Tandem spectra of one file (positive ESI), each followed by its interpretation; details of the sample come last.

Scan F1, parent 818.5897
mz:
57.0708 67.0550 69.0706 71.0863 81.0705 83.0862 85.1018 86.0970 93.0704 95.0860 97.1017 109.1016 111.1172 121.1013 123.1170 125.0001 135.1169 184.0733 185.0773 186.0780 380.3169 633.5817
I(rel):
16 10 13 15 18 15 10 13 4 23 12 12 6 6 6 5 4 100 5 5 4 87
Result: Fragments are those of a phosphatidylserine. Mass fits PS 38:1, C44H84NO10P, as [M+H]+. Elutes at 19.2 min.
Fragment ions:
  57.0708: C4H9+
  67.0550: C5H7+
  69.0706: C5H9+
  71.0863: C5H11+
  81.0705: C6H9+
  83.0862: C6H11+
  85.1018: C6H13+
  95.0860: C7H11+
  97.1017: C7H13+
  109.1016: C8H13+
  111.1172: C8H15+
  121.1013: C9H13+
  123.1170: C9H15+
  633.5817: C41H77O4+

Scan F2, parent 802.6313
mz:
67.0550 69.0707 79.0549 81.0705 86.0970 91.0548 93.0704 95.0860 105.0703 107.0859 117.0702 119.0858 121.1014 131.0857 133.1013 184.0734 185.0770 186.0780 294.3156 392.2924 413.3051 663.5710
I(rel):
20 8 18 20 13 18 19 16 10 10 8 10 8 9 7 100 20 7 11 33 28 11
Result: Level 3: PC 37:1 | C45H88NO8P | [M+H]+. Elutes at 19.2 min.
Fragment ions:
  67.0550: C5H7+
  69.0707: C5H9+
  79.0549: C6H7+
  81.0705: C6H9+
  86.0970: C5H12N+
  91.0548: C7H7+
  93.0704: C7H9+
  95.0860: C7H11+
  105.0703: C8H9+
  107.0859: C8H11+
  117.0702: C9H9+
  119.0858: C9H11+
  121.1014: C9H13+
  131.0857: C10H11+
  133.1013: C10H13+
  294.3156: C20H40N+
  392.2924: C20H43NO4P+
  663.5710: C38H80O6P+

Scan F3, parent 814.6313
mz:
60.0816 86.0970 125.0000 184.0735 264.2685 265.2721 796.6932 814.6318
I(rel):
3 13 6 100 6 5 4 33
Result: PC 38:2, C46H88NO8P, [M+H]+; phosphatidylcholine by its class-specific fragments. Elutes at 19.3 min.
Fragment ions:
  86.0970: C5H12N+
  125.0000: C2H6O4P+
  264.2685: C18H34N+
  814.6318: C46H89NO8P+ precursor

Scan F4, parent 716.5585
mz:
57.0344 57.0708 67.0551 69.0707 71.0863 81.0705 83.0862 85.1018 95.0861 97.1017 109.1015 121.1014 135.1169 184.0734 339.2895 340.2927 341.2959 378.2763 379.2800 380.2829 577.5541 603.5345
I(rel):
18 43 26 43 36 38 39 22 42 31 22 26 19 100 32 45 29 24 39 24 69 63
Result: Lipid: PC O-32:2 (C40H78NO7P, [M+H]+). Elutes at 19.3 min.
Fragment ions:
  57.0344: C3H5O+
  57.0708: C4H9+
  67.0551: C5H7+
  69.0707: C5H9+
  71.0863: C5H11+
  81.0705: C6H9+
  83.0862: C6H11+
  85.1018: C6H13+
  95.0861: C7H11+
  97.1017: C7H13+
  109.1015: C8H13+
  121.1014: C9H13+
  135.1169: C10H15+
  339.2895: C21H39O3+

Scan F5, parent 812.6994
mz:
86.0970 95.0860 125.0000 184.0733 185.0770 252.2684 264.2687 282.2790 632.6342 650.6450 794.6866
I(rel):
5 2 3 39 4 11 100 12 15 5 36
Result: Lipid: HexCer 18:1;O2/24:0 (C48H93NO8, [M+H]+). Elutes at 19.3 min.
Fragment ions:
  264.2687: C18H34N+
  632.6342: C42H82NO2+
  650.6450: C42H84NO3+

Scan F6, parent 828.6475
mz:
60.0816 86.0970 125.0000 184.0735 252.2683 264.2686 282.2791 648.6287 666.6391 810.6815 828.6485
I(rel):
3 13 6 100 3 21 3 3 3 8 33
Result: Composition C47H91NO8P+; not identified further. Class: Glycerophospholipids. Elutes at 19.3 min.
Fragment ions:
  86.0970: C5H12N+
  125.0000: C2H6O4P+
  264.2686: C18H34N+
  828.6485: C47H91NO8P+ precursor

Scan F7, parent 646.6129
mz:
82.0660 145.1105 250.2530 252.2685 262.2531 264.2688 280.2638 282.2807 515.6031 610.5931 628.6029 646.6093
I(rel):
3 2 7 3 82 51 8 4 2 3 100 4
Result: Cer 42:3;O2, C42H79NO3, [M+H]+; ceramide by its class-specific fragments. Elutes at 19.3 min.
Fragment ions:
  250.2530: C17H32N+
  262.2531: C18H32N+
  264.2688: C18H34N+
  280.2638: C18H34NO+
  628.6029: C42H78NO2+ loss of H2O
  646.6093: C42H80NO3+ precursor

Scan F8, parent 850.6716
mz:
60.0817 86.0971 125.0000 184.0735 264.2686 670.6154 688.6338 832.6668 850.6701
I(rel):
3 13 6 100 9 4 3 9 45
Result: ether phosphatidylcholine; PC O-42:5; C50H92NO7P; [M+H]+. Sum composition; the individual chains are not resolved. Elutes at 19.3 min.
Fragment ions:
  86.0971: C5H12N+
  125.0000: C2H6O4P+
  264.2686: C18H34N+
  850.6701: C50H93NO7P+ precursor

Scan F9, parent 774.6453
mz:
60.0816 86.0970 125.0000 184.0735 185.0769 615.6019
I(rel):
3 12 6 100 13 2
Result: No annotation. Elutes at 19.3 min.

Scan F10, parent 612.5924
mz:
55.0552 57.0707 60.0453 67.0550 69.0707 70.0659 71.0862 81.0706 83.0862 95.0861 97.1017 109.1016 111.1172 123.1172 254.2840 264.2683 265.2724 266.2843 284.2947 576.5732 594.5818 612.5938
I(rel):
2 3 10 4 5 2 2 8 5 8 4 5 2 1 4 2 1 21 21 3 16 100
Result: Composition C38H78NO4+; not identified further. Class: Sphingolipids. Elutes at 19.3 min.
Fragment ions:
  55.0552: C4H7+
  57.0707: C4H9+
  60.0453: C2H6NO+
  67.0550: C5H7+
  69.0707: C5H9+
  70.0659: C4H8N+
  71.0862: C5H11+
  81.0706: C6H9+
  83.0862: C6H11+
  95.0861: C7H11+
  97.1017: C7H13+
  109.1016: C8H13+
  111.1172: C8H15+
  123.1172: C9H15+
  266.2843: C18H36N+
  576.5732: C38H74NO2+ loss of 2 H2O
  612.5938: C38H78NO4+ precursor

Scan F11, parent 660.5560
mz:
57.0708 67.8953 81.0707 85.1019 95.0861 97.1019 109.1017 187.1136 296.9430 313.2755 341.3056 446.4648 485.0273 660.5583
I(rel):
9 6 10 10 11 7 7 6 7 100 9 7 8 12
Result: Likely formula C41H70O5 ([M+NH4]+, ion C41H74NO5+). Class: Glycerolipids. Elutes at 19.3 min.
Fragment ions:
  57.0708: C4H9+
  81.0707: C6H9+
  85.1019: C6H13+
  95.0861: C7H11+
  97.1019: C7H13+
  109.1017: C8H13+
  313.2755: C19H37O3+
  341.3056: C21H41O3+
  660.5583: C41H74NO5+ precursor

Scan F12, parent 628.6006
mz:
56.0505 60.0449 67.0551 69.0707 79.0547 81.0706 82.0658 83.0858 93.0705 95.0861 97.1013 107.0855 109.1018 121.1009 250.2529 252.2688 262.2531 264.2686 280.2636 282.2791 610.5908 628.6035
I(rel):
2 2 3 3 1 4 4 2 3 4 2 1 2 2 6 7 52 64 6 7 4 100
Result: Composition C42H78NO2+; not identified further. May be an in-source fragment of F7. Elutes at 19.3 min.
Fragment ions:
  67.0551: C5H7+
  69.0707: C5H9+
  81.0706: C6H9+
  82.0658: C5H8N+
  95.0861: C7H11+
  250.2529: C17H32N+
  252.2688: C17H34N+
  262.2531: C18H32N+
  264.2686: C18H34N+
  280.2636: C18H34NO+
  282.2791: C18H36NO+
  628.6035: C42H78NO2+ precursor

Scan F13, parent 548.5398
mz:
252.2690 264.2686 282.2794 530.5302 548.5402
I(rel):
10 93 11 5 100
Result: Composition C36H70NO2+; not identified further. Class: Sphingolipids. Elutes at 19.3 min.
Fragment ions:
  252.2690: C17H34N+
  264.2686: C18H34N+
  282.2794: C18H36NO+
  530.5302: C36H68NO+ loss of H2O
  548.5402: C36H70NO2+ precursor

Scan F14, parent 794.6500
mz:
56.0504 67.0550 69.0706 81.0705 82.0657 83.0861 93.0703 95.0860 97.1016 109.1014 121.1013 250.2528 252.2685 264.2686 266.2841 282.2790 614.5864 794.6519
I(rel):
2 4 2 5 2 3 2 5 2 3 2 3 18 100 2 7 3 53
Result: Level 3: HexCer 18:1;O2/23:2 | C47H87NO8 | [M+H]+. Elutes at 19.3 min.
Fragment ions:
  81.0705: C6H9+
  95.0860: C7H11+
  264.2686: C18H34N+
  794.6519: C47H88NO8+ precursor

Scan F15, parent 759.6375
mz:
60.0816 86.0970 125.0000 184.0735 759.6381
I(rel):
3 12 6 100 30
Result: SM 38:1;O2, C43H87N2O6P, [M+H]+; sphingomyelin by its class-specific fragments. Elutes at 19.3 min.
Fragment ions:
  86.0970: C5H12N+
  125.0000: C2H6O4P+
  759.6381: C43H88N2O6P+ precursor

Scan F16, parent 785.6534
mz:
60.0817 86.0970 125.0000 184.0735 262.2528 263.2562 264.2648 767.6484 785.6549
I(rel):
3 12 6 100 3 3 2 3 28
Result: Fragments are those of a sphingomyelin. Mass fits SM 40:2;O2, C45H89N2O6P, as [M+H]+. Elutes at 19.3 min.
Fragment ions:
  86.0970: C5H12N+
  125.0000: C2H6O4P+
  785.6549: C45H90N2O6P+ precursor

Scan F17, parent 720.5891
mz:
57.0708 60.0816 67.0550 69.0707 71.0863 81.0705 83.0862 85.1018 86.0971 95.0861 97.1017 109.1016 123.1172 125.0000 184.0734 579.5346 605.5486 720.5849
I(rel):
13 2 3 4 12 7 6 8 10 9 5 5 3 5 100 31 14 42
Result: Level 3: PC O-32:0 | C40H82NO7P | [M+H]+. Elutes at 19.3 min.
Fragment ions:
  57.0708: C4H9+
  69.0707: C5H9+
  71.0863: C5H11+
  81.0705: C6H9+
  83.0862: C6H11+
  85.1018: C6H13+
  86.0971: C5H12N+
  95.0861: C7H11+
  97.1017: C7H13+
  109.1016: C8H13+
  125.0000: C2H6O4P+
  579.5346: C37H71O4+
  720.5849: C40H83NO7P+ precursor

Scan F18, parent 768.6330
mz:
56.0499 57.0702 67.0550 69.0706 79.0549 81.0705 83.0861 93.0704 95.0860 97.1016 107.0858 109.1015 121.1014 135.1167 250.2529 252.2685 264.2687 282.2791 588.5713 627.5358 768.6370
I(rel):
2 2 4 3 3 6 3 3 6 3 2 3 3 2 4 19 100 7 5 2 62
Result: Fragments are those of a hexosylceramide. Mass fits HexCer 18:1;O2/21:1, C45H85NO8, as [M+H]+. Elutes at 19.4 min.
Fragment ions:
  81.0705: C6H9+
  95.0860: C7H11+
  264.2687: C18H34N+
  588.5713: C39H74NO2+
  768.6370: C45H86NO8+ precursor

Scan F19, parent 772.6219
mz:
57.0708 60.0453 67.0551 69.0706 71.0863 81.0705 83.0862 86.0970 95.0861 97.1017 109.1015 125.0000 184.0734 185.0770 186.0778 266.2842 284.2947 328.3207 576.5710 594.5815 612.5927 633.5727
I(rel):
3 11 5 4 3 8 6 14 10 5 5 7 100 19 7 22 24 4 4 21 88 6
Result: ether phosphatidylcholine; PC O-36:2; C44H86NO7P; [M+H]+. Elutes at 19.4 min.
Fragment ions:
  60.0453: C2H6NO+
  67.0551: C5H7+
  69.0706: C5H9+
  81.0705: C6H9+
  83.0862: C6H11+
  86.0970: C5H12N+
  95.0861: C7H11+
  97.1017: C7H13+
  109.1015: C8H13+
  125.0000: C2H6O4P+
  266.2842: C18H36N+
  284.2947: C18H38NO+
  612.5927: C38H78NO4+

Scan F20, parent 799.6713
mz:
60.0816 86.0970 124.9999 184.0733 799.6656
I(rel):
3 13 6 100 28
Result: Level 3: SM 41:2;O2 | C46H91N2O6P | [M+H]+. Sum composition; the individual chains are not resolved. Elutes at 19.4 min.
Fragment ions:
  86.0970: C5H12N+
  124.9999: C2H6O4P+
  799.6656: C46H92N2O6P+ precursor

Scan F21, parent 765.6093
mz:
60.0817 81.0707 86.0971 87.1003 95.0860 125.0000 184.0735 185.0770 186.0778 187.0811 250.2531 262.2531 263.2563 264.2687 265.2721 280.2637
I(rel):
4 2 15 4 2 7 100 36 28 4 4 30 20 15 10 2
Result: Unassigned. Elutes at 19.4 min.

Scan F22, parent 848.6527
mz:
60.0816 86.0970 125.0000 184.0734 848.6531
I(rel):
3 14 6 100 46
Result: [M+H]+ of PC O-42:6, C50H90NO7P (rule-based lipid annotation). Elutes at 19.4 min.
Fragment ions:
  86.0970: C5H12N+
  125.0000: C2H6O4P+
  848.6531: C50H91NO7P+ precursor

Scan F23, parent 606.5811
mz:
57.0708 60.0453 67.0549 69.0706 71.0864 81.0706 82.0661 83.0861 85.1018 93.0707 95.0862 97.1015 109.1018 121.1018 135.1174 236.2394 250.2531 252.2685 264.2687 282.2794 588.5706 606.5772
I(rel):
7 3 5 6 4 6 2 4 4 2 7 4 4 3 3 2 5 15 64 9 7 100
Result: Cer 18:1;O2/21:1, C39H75NO3, [M+H]+; ceramide by its class-specific fragments. Double-bond positions are not determined. Elutes at 19.4 min.
Fragment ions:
  57.0708: C4H9+
  60.0453: C2H6NO+
  67.0549: C5H7+
  69.0706: C5H9+
  71.0864: C5H11+
  81.0706: C6H9+
  83.0861: C6H11+
  85.1018: C6H13+
  95.0862: C7H11+
  97.1015: C7H13+
  109.1018: C8H13+
  121.1018: C9H13+
  135.1174: C10H15+
  250.2531: C17H32N+
  264.2687: C18H34N+
  282.2794: C18H36NO+
  606.5772: C39H76NO3+ precursor

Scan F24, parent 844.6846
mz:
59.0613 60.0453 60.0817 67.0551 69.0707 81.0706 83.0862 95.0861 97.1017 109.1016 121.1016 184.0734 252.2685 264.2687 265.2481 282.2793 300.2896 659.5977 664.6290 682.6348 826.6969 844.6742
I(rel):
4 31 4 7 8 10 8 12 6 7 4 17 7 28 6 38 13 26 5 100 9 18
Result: Likely formula C48H93NO10 ([M+H]+, ion C48H94NO10+). Class: Sphingolipids. Elutes at 19.4 min.
Fragment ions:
  60.0453: C2H6NO+
  60.0817: C3H10N+
  67.0551: C5H7+
  69.0707: C5H9+
  81.0706: C6H9+
  83.0862: C6H11+
  95.0861: C7H11+
  97.1017: C7H13+
  109.1016: C8H13+
  252.2685: C17H34N+
  264.2687: C18H34N+
  282.2793: C18H36NO+
  664.6290: C42H82NO4+
  682.6348: C42H84NO5+

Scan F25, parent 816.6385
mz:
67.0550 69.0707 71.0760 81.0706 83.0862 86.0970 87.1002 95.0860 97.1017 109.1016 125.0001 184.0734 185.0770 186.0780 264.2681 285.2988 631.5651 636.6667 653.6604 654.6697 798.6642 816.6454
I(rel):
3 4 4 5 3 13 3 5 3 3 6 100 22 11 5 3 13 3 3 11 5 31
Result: Unassigned. Elutes at 19.4 min.

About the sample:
Source: Mus musculus
Mass spectrometer: Q Exactive
Study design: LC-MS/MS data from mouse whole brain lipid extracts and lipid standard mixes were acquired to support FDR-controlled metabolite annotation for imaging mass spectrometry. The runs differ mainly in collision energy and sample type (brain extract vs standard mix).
Genotype: wild type
Extract: chloroform lipid extract, 3x diluted
Material: whole brain
Method: reverse phase LC, Q Exactive, positive mode
Dataset: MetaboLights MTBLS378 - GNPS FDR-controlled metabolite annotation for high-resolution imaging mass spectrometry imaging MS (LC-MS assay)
Keywords: GNPS Metabolomics MetaboLights
